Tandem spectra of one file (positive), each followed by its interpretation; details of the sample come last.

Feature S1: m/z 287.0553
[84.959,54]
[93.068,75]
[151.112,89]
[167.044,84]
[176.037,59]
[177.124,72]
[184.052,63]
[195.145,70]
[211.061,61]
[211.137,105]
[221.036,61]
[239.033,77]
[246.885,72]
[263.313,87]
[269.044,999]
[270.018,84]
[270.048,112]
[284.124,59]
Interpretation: Ion formula C15H11O6+; adduct and structure open. (p = 0.94). Observed at 4.0 min.
Peak formulas, by exact mass: m/z 269.044 C15H9O5+ loss of H2O

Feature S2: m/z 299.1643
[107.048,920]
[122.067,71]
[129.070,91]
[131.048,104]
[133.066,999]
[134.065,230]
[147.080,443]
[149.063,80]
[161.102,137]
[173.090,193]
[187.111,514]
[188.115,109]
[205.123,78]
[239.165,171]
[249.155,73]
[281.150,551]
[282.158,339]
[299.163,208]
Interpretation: Ion formula C19H23O3+; adduct and structure open. (p = 1.00). Observed at 4.7 min.
Peak formulas, by exact mass: m/z 107.048 C7H7O+; m/z 129.070 C10H9+; m/z 131.048 C9H7O+; m/z 133.066 C9H9O+; m/z 147.080 C10H11O+; m/z 187.111 C13H15O+; m/z 205.123 C13H17O2+ loss of C6H6O; m/z 299.163 precursor

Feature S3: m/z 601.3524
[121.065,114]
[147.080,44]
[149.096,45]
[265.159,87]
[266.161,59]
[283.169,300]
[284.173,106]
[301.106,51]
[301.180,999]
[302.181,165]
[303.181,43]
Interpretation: Ion formula C38H49O6+; adduct and structure open. Likely class: Steroids and steroid derivatives. (p = 0.94). Observed at 3.6 min.
Peak formulas, by exact mass: m/z 121.065 C8H9O+; m/z 147.080 C10H11O+; m/z 149.096 C10H13O+; m/z 265.159 C19H21O+; m/z 283.169 C19H23O2+; m/z 301.106 C17H17O5+; m/z 301.180 C19H25O3+; m/z 303.181 C15H27O6+

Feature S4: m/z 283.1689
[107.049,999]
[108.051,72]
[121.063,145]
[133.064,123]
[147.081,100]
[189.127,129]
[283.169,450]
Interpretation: Ion formula C19H23O2+; adduct and structure open. (p = 1.00). Observed at 4.5 min.
Structure candidates for C19H24O3 [M+H-H2O]+, most likely first: 0.10 Centrolobol, Oc1ccc(CCCCC(O)CCc2ccc(O)cc2)cc1; 0.90 something else
Peak formulas, by exact mass: m/z 107.049 C7H7O+; m/z 133.064 C9H9O+; m/z 147.081 C10H11O+; m/z 189.127 C13H17O+ loss of C6H6O; m/z 283.169 precursor

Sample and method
Source: Homo sapiens
MS platform: maXis
Study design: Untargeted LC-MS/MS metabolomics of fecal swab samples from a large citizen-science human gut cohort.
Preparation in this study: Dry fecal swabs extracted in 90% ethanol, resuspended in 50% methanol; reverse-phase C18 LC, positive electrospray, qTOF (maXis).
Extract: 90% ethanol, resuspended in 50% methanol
Clinical group: healthy
Material: feces
Data set: AmericanGut3K dataset
Tags: Fecal
